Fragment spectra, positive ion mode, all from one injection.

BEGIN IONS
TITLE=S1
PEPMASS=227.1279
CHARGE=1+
67.0545 15 C5H7+
79.0544 14 C6H7+
81.0700 25 C6H9+
93.0699 14 C7H9+
97.0648 13 C6H9O+
107.0492 19 C7H7O+
107.0855 16 C8H11+
119.0855 14 C9H11+
121.1012 52 C9H13+
131.0855 43 C10H11+ (C2H8O4 lost)
135.1169 22 C10H15+ (C2H4O4 lost)
145.1012 57 C11H13+ (CH6O4 lost)
149.0962 26 C10H13O+ (C2H6O3 lost)
163.1118 63 C11H15O+ (CH2O2 + H2O lost)
173.0962 49 C12H13O+ (3 H2O lost)
181.1224 20 C11H17O2+ (CH2O2 lost)
191.1067 100 C12H15O2+ (2 H2O lost)
209.1172 26 C12H17O3+ (H2O lost)
END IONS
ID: Composition C12H19O4+; not identified further. Possibly formed in the source. Retention 3.0 min.

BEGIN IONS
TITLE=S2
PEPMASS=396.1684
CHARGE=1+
55.0547 2
61.0111 5 C2H5S+
83.0856 5 C6H11+
85.0285 6 C4H5O2+
97.1012 18 C7H13+
107.0855 3
113.0232 3
115.0576 5 C6H11S+
125.0961 37 C8H13O+
131.0339 2
141.0182 3
143.1067 14 C8H15O2+
185.1170 2
203.1100 100 C10H19O2S+
204.1132 5
220.1367 25 C10H22NO2S+
379.1422 2
396.1682 2 C16H30NO8S+ (precursor)
END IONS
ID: Ion formula probably C16H30NO8S+. Retention 3.0 min.

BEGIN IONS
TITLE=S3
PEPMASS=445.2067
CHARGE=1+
85.0286 8 C4H5O2+
103.0392 6 C4H7O3+
145.1010 8 C11H13+
149.0966 7 C10H13O+
173.1327 8 C13H17+
177.0911 8 C11H13O2+
181.0861 7 C10H13O3+
187.1483 8 C14H19+
191.1430 8 C13H19O+
205.1588 7 C14H21O+
209.1536 29 C13H21O2+
215.1432 10 C15H19O+
217.1227 7 C14H17O2+
233.1537 41 C15H21O2+
251.1642 100 C15H23O3+
252.1672 10
269.1361 16
269.1744 35 C15H25O4+
END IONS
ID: C21H33O10+; most likely C21H32O10 as [M+H]+. No structure assigned. Retention 3.0 min.

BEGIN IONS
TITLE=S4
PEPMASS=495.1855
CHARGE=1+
107.0492 32 C7H7O+
121.0642 4 C8H9O+
121.1012 6 C9H13+
123.0441 100 C7H7O2+
130.0651 13
131.0490 10 C9H7O+
131.0686 3
133.0648 51 C9H9O+
145.0650 6 C10H9O+
149.0598 9 C9H9O2+
159.0807 6 C11H11O+
163.0755 9 C10H11O2+
173.0962 6 C12H13O+
175.0757 9 C11H11O2+
185.1173 8 C10H17O3+
229.1587 6 C16H21O+
251.1254 17
283.1322 48 C18H19O3+
END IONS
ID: C24H31O11+; most likely C24H30O11 as [M+H]+. No structure assigned. Retention 3.0 min.

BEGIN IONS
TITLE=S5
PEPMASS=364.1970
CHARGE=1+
81.0700 7 C6H9+
85.0285 4 C4H5O2+
93.0699 18 C7H9+
95.0855 10 C7H11+
107.0855 35 C8H11+
109.1011 4 C8H13+
135.1168 100 C10H15+
136.1202 4
137.1324 5
141.0182 25 C6H5O4+
153.1274 98 C10H17O+
154.1308 5
159.0288 7 C6H7O5+
171.1380 13 C10H19O2+
244.1001 5
265.1429 5
293.1379 5
311.1484 10
END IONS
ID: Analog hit: 2-(hydroxymethyl)-6-(6-hydroxy-6-methyl-3-propan-2-ylcyclohex-3-en-1-yl)oxyoxane-3,4,5-triol | CC(C)C1=CCC(C)(O)C(OC2OC(CO)C(O)C(O)C2O)C1 | [M+NH4]+ | delta +13.9793 | +O -H2. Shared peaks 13, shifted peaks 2. Formula C16H26O8, [M+NH4]+. The formula is firmer than the structure. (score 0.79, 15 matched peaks). Retention 3.0 min.

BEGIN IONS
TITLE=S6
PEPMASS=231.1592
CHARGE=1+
79.0544 17 C6H7+
81.0700 44 C6H9+
85.0285 36 C4H5O2+
85.1013 50 C6H13+
93.0699 49 C7H9+
95.0855 72 C7H11+
99.0804 26 C6H11O+
107.0855 26 C8H11+
113.0961 74 C7H13O+
121.0649 20 C8H9O+
133.1012 19 C10H13+ (C2H10O4 lost)
135.0553 25
135.1168 100 C10H15+ (C2H8O4 lost)
149.1326 31 C11H17+ (CH6O4 lost)
159.1169 24 C12H15+ (H8O4 lost)
167.1066 18 C10H15O2+ (C2H8O2 lost)
177.1273 48 C12H17O+ (3 H2O lost)
195.1380 29 C12H19O2+ (2 H2O lost)
END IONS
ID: C12H23O4+; most likely C12H22O4 as [M+H]+. No structure assigned. Retention 3.0 min.

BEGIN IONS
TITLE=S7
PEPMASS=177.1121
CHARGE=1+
55.0547 4 C4H7+
57.0703 10 C4H9+
59.0496 4
75.0443 9 C3H7O2+
91.0543 4 C7H7+ (CH10O4 lost)
93.0698 6 C7H9+ (CH8O4 lost)
95.0128 6
103.0390 100 C4H7O3+ (C4H10O lost)
107.0492 6 C7H7O+ (CH10O3 lost)
114.0372 5
117.0699 6
121.0496 4 C4H9O4+ (C4H8 lost)
131.0857 11
133.0649 7
133.1013 5
141.0181 7
149.0963 5
159.1171 4
END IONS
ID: C8H17O4+; most likely C8H16O4 as [M+H]+. No structure assigned. Retention 3.0 min.

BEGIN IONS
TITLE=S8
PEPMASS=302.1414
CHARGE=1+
85.0285 43 C4H5O2+
91.0542 14 C7H7+
99.0804 15 C6H11O+
105.0699 18 C8H9+
107.0491 21 C7H7O+
117.0698 12 C9H9+
119.0856 43 C9H11+
129.0699 14 C10H9+
133.1012 20 C10H13+
143.0856 25 C11H11+
147.0804 50 C10H11O+
161.0962 100 C11H13O+
171.0804 17 C12H11O+
179.1067 20 C11H15O2+
189.0910 82 C12H13O2+
207.1016 66 C12H15O3+ (C2H9NOS lost)
225.1124 41 C12H17O4+ (C2H7NS lost)
285.1148 38 C14H21O4S+ (NH3 lost)
END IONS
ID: Composition C14H24NO4S+; not identified further. Retention 3.0 min.

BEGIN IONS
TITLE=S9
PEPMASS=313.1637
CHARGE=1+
69.0702 8 C5H9+
79.0544 11 C6H7+
81.0700 100 C6H9+
85.0285 9 C4H5O2+
93.0699 15 C7H9+
95.0855 21 C7H11+
107.0855 13 C8H11+
109.1012 6 C8H13+
119.0856 7 C9H11+
135.1168 21 C10H15+
137.1325 26 C10H17+
147.1168 7 C11H15+
154.0865 7
165.1275 12 C11H17O+
231.1381 9 C15H19O2+ (CH6O4 lost)
249.1483 28 C15H21O3+ (CH2O2 + H2O lost)
267.1587 27 C15H23O4+ (CH2O2 lost)
313.1633 9 C16H25O6+ (precursor)
END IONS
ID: Composition C16H25O6+; not identified further. Retention 3.0 min.

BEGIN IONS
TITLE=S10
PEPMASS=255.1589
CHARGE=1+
81.0700 14 C6H9+
93.0699 10 C7H9+
95.0856 10 C7H11+
107.0855 12 C8H11+
117.0699 9 C9H9+
119.0855 9 C9H11+
131.0856 10 C10H11+
133.1013 13 C10H13+
135.0803 15 C9H11O+
159.1171 17 C12H15+ (C2H8O4 lost)
173.1326 19 C13H17+ (CH6O4 lost)
177.0911 10 C11H13O2+ (C3H10O2 lost)
177.1275 16 C12H17O+ (C2H6O3 lost)
183.1168 12 C14H15+ (H8O4 lost)
191.1432 11 C13H19O+ (CH2O2 + H2O lost)
201.1274 16 C14H17O+ (3 H2O lost)
219.1382 40 C14H19O2+ (2 H2O lost)
237.1486 100 C14H21O3+ (H2O lost)
END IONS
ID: C14H23O4+; most likely C14H22O4 as [M+H]+. No structure assigned. Retention 3.1 min.

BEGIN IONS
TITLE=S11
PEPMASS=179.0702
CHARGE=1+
95.0491 2
105.0335 52 C7H5O+ (C3H6O2 lost)
105.0698 4
119.0854 3
133.0647 28 C9H9O+ (CH2O2 lost)
133.1011 4
137.0597 3
151.1117 5
161.0598 100 C10H9O2+ (H2O lost)
161.0950 2
162.0633 5
END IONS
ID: Composition C10H11O3+; not identified further. Retention 3.1 min.

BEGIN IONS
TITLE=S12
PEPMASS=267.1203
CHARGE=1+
98.0212 16
107.0491 24 C7H7O+
133.0647 10 C9H9O+
134.0964 6
147.0805 8 C10H11O+
149.0961 13 C10H13O+
151.0388 6
165.0547 9 C9H9O3+
170.0602 13
189.0906 6 C12H13O2+ (H7NaO3 lost)
192.0419 12
197.0808 9 C10H13O4+ (C2H7NaO lost)
203.1066 14
207.1013 9 C12H15O3+ (H5NaO2 lost)
221.1167 6
231.1019 6
249.1110 6
267.1197 100 C12H20NaO5+ (precursor)
END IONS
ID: C12H20NaO5+; most likely C12H20O5 as [M+Na]+. No structure assigned. This ion alone may not settle the call. Retention 3.1 min.

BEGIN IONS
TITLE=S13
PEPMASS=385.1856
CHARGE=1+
69.0338 3
81.0700 2
107.0855 10 C8H11+
109.0647 2
109.1012 2
121.1012 6 C9H13+
133.1011 100 C10H13+
134.1044 4
135.0803 5 C9H11O+
137.0961 42 C9H13O+
149.1325 9 C11H17+
163.1481 2
173.1324 6 C13H17+
191.1430 36 C13H19O+
192.1467 2
209.1147 6
END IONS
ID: C19H29O8+; most likely C19H28O8 as [M+H]+. No structure assigned. Class: Fatty Acyls. Retention 3.1 min.
Chance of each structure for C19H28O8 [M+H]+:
- 13% CC1=CC(=O)CC(C)(C)C1C=CC(C)OC1OC(C(=O)O)C(O)C(O)C1O (in silico)
- 87% something else

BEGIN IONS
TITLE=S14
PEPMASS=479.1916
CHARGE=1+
85.0285 4 C4H5O2+
107.0491 100 C7H7O+
108.0524 3
121.0647 11 C8H9O+
133.0647 32 C9H9O+
135.0803 6 C9H11O+
141.0181 5 C6H5O4+
145.0647 2
147.0803 22 C10H11O+
159.0804 22 C11H11O+
161.0961 3
173.0960 8 C12H13O+
267.1381 45 C18H19O2+
268.1427 4
285.1494 3
END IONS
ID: C24H31O10+; most likely C24H30O10 as [M+H]+. No structure assigned. Retention 3.1 min.
Chance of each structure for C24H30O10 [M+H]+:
- 11% Enterodiol glucuronide, O=C(O)C1OC(Oc2cccc(CC(CO)C(CO)Cc3cccc(O)c3)c2)C(O)C(O)C1O
- 89% something else

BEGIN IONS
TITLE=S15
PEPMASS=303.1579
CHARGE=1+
85.0285 5 C4H5O2+
107.0492 100 C7H7O+
108.0524 4
121.0648 11 C8H9O+
133.0648 33 C9H9O+
135.0805 5 C9H11O+
145.0649 2
147.0805 21 C10H11O+
159.0806 20 C11H11O+
161.0963 2
173.0962 6 C12H13O+
267.1378 11 C18H19O2+ (2 H2O lost)
END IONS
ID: C18H23O4+; most likely C18H22O4 as [M+H]+. No structure assigned. Retention 3.1 min.

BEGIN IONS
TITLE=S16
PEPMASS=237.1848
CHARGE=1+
71.0495 40 C4H7O+
81.0700 100 C6H9+
93.0700 35 C7H9+
95.0855 36 C7H11+
99.0804 51 C6H11O+
105.0699 35 C8H9+
107.0855 46 C8H11+
109.0648 29 C7H9O+
109.1012 38 C8H13+
113.0597 34 C6H9O2+
119.0855 29 C9H11+
121.1012 30 C9H13+
127.1117 49 C8H15O+
133.1012 75 C10H13+
145.1013 41
150.0075 35
151.1119 67 C10H15O+ (C5H10O lost)
159.1169 35 C12H15+ (C3H10O2 lost)
END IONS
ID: Composition C15H25O2+; not identified further. Retention 3.1 min.

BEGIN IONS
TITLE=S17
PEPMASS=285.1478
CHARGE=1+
85.0285 13
107.0491 100 C7H7O+ from *Cc1cccc(O)c1
108.0523 2
121.0648 11 C8H9O+
133.0648 34 C9H9O+
135.0804 4 C9H11O+
145.0648 2 C10H9O+
147.0804 21 C10H11O+
159.0805 19 C11H11O+
170.0600 3
173.0962 5 C12H13O+
267.1382 7 C18H19O2+ (H2O lost)
END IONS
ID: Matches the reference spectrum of Enterodiol. Formula C18H22O4, ion [M+H-H2O]+, structure OCC(Cc1cccc(O)c1)C(CO)Cc1cccc(O)c1. Belongs to Lignans, neolignans and related compounds / Dibenzylbutane lignans. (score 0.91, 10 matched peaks). Retention 3.1 min.

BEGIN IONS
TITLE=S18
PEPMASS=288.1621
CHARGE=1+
81.0701 27 C6H9+
83.0857 30 C6H11+
85.0285 48 C4H5O2+
93.0699 41 C7H9+
95.0856 44 C7H11+
107.0856 37 C8H11+
109.0648 37 C7H9O+
119.0855 29 C9H11+
121.1012 28 C9H13+
133.1011 58 C10H13+
135.0805 30 C9H11O+
147.1169 46 C11H15+
175.1117 47 C12H15O+
193.1224 64 C12H17O2+ (C2H9NOS lost)
211.1329 37 C12H19O3+ (C2H7NS lost)
225.0945 32 C12H17O2S+ (C2H9NO lost)
271.1360 100 C14H23O3S+ (NH3 lost)
288.1627 37 C14H26NO3S+ (precursor)
END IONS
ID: Precursor ion composition C14H26NO3S+; no structure assigned. Retention 3.2 min.

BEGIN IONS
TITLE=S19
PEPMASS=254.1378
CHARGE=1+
55.0547 17 C4H7+
81.0701 11 C6H9+
84.0445 39 C4H6NO+
95.0855 9 C7H11+
97.1012 22 C7H13+
102.0550 11 C4H8NO2+
107.0856 11 C8H11+
114.0661 16
125.0961 59 C8H13O+
130.0499 100 C5H8NO3+
133.1011 11 C10H13+
135.0808 11 C9H11O+
142.1227 15 C8H16NO+
180.1380 11 C11H18NO+ (C2H2O3 lost)
217.1222 14
219.1382 12
235.1325 10
237.1481 12
END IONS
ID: Composition C13H20NO4+; not identified further. Class: Carboxylic acids and derivatives. Retention 3.2 min.

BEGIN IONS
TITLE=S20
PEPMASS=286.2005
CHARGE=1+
60.0812 9 C3H10N+
85.0285 100 C4H5O2+
86.0318 2
97.1012 13 C7H13+
125.0961 8 C8H13O+
130.0651 20 C9H8N+
143.1066 2
227.1280 21 C12H19O4+ (C3H9N lost)
286.2009 50 C15H28NO4+ (precursor)
END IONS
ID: Composition C15H28NO4+; not identified further. Class: Fatty Acyls. Retention 3.2 min.

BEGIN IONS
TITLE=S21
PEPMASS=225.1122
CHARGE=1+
69.0702 16 C5H9+
91.0542 22 C7H7+
105.0699 15 C8H9+
107.0492 39 C7H7O+
109.0285 15 C6H5O2+
119.0856 53 C9H11+
125.0598 50 C7H9O2+
133.1011 28 C10H13+ (C2H4O4 lost)
137.0963 18 C9H13O+ (C3H4O3 lost)
143.0857 17 C11H11+ (CH6O4 lost)
147.0805 50 C10H11O+ (C2H6O3 lost)
161.0962 100 C11H13O+ (CH2O2 + H2O lost)
165.0911 45 C10H13O2+ (C2H4O2 lost)
171.0806 22 C12H11O+ (3 H2O lost)
179.1063 31 C11H15O2+ (CH2O2 lost)
189.0911 98 C12H13O2+ (2 H2O lost)
207.1017 50 C12H15O3+ (H2O lost)
225.1115 29 C12H17O4+ (precursor)
END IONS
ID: Composition C12H17O4+; not identified further. Retention 3.2 min.

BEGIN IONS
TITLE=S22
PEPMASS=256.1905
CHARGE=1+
67.0546 35 C5H7+
79.0544 34 C6H7+
81.0701 55 C6H9+
93.0700 45 C7H9+
95.0854 57 C7H11+
107.0856 44 C8H11+
109.1011 40 C8H13+
119.0854 37 C9H11+
133.1010 45 C10H13+
144.1020 69
173.1324 37 C13H17+ (CH9NO3 lost)
193.0863 43
219.1383 44
220.1700 56 C14H22NO+ (2 H2O lost)
221.1540 52 C14H21O2+ (H2O + NH3 lost)
237.1484 41
238.1801 100 C14H24NO2+ (H2O lost)
256.1903 59 C14H26NO3+ (precursor)
END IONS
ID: Composition C14H26NO3+; not identified further. Retention 3.2 min.

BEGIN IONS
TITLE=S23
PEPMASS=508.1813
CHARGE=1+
85.0285 2
107.0491 5 C7H7O+
121.0648 3
123.0440 99 C7H7O2+
124.0474 3
141.0183 2
149.0598 97 C9H9O2+
150.0632 4
159.0805 5 C11H11O+
161.0598 6 C10H9O2+
175.0754 5 C11H11O2+
187.0753 9 C12H11O2+
279.1013 7 C18H15O3+
297.1116 100 C18H17O4+
298.1149 8
315.1220 37 C18H19O5+
316.1258 3
END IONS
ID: C24H30NO11+; most likely C24H26O11 as [M+NH4]+. No structure assigned. Class: Lignan glycosides. Retention 3.2 min.

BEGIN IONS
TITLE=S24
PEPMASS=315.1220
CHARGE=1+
107.0491 11 C7H7O+
121.0648 8 C8H9O+
123.0441 100 C7H7O2+
124.0473 4
147.0805 3
149.0598 86 C9H9O2+
150.0632 4
159.0806 9 C11H11O+
161.0598 6 C10H9O2+
175.0755 4
187.0754 7 C12H11O2+
279.1010 4
297.1114 12 C18H17O4+ (H2O lost)
END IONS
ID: Composition C18H19O5+; not identified further. Class: Furanoid lignans. Retention 3.2 min.

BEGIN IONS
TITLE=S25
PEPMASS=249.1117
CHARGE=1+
55.0547 30 C4H7+
81.0700 4 C6H9+
119.0854 3
121.1009 3
133.1012 3
135.0439 4
137.0574 10
143.0853 3
149.0960 3
153.0546 57 C8H9O3+ (C6H8O lost)
161.0953 11 C11H13O+ (C3H4O3 lost)
165.0546 26 C9H9O3+ (C5H8O lost)
189.0909 36 C12H13O2+ (C2H4O2 lost)
203.1064 7 C13H15O2+ (CH2O2 lost)
207.1016 100 C12H15O3+ (C2H2O lost)
208.1045 5
221.1174 3
249.1098 32 C14H17O4+ (precursor)
END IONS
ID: Composition C14H17O4+; not identified further. Retention 3.2 min.

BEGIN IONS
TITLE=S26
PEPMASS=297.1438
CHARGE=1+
71.0494 6
83.0605 5 C4H7N2+
84.0445 18 C4H6NO+
85.0285 3
101.0710 4 C4H9N2O+
123.0442 8
123.0804 100 C8H11O+
124.0838 4
129.0658 12 C5H9N2O2+
130.0499 55 C5H8NO3+
147.0764 8 C5H11N2O3+
149.0598 6
151.0754 65 C9H11O2+
152.0789 3
168.1020 22 C9H14NO2+
234.1125 5
243.1376 3
280.1174 3 C14H18NO5+ (NH3 lost)
END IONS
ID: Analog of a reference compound (NC(=O)CCC(NC(=O)CCc1ccccc1)C(=O)O); mass difference +18.0106, +H2O. 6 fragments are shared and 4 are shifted. Ion formula C14H21N2O5+. Suggests water added: a hydrated form, or a less dehydrated ion of the same compound. The formula is firmer than the structure. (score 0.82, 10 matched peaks). Retention 3.2 min.

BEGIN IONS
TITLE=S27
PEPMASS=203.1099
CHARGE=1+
55.0183 4
55.0547 41 C4H7+
61.0111 30 C2H5S+
67.0546 8 C5H7+
69.0338 7 C4H5O+
69.0702 8 C5H9+
73.0286 5 C3H5O2+
79.0544 7 C6H7+
81.0700 11 C6H9+
83.0856 42 C6H11+
86.0965 3
97.1012 100 C7H13+
98.1044 4
107.0855 15 C8H11+ (C2H8O2S lost)
115.0576 7 C6H11S+ (C4H8O2 lost)
125.0961 56 C8H13O+ (C2H6OS lost)
143.1067 9 C8H15O2+ (C2H4S lost)
203.1095 4 C10H19O2S+ (precursor)
END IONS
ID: Composition C10H19O2S+; not identified further. Retention 3.2 min.

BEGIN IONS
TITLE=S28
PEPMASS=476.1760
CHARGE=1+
85.0284 2
114.0662 3
125.0960 2
163.0753 3
165.0547 43 C9H9O3+
203.1098 6
205.0859 13 C12H13O3+
223.0966 100 C12H15O4+
224.1002 5
265.1067 42 C14H17O5+
266.1105 2
283.1171 71 C14H19O6+
284.1207 4
423.1282 7 C20H23O10+ (2 H2O + NH3 lost)
END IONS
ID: C20H30NO12+; most likely C20H26O12 as [M+NH4]+. No structure assigned. Retention 3.2 min.

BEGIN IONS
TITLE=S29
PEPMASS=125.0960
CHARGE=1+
55.0183 59 C3H3O+ (C5H10 lost)
55.0547 100 C4H7+ (C4H6O lost)
67.0545 18 C5H7+ (C3H6O lost)
69.0339 11 C4H5O+ (C4H8 lost)
69.0701 30 C5H9+ (C3H4O lost)
79.0544 37 C6H7+ (C2H6O lost)
81.0144 16
81.0700 49 C6H9+ (C2H4O lost)
83.0494 15 C5H7O+ (C3H6 lost)
83.0856 11 C6H11+ (C2H2O lost)
84.9598 94
97.0760 12
97.1012 43 C7H13+ (CO lost)
102.9702 22
107.0855 23 C8H11+ (H2O lost)
108.0444 21
120.9809 13
125.0963 81 C8H13O+ (precursor)
END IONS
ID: Composition C8H13O+; not identified further. Retention 3.2 min.

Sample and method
Organism or sample type: Homo sapiens
Instrument: Q Exactive
This injection: method: C18 RP-UHPLC, positive mode, Q Exactive; material: urine
Data set: IIN - Seed Urine Data
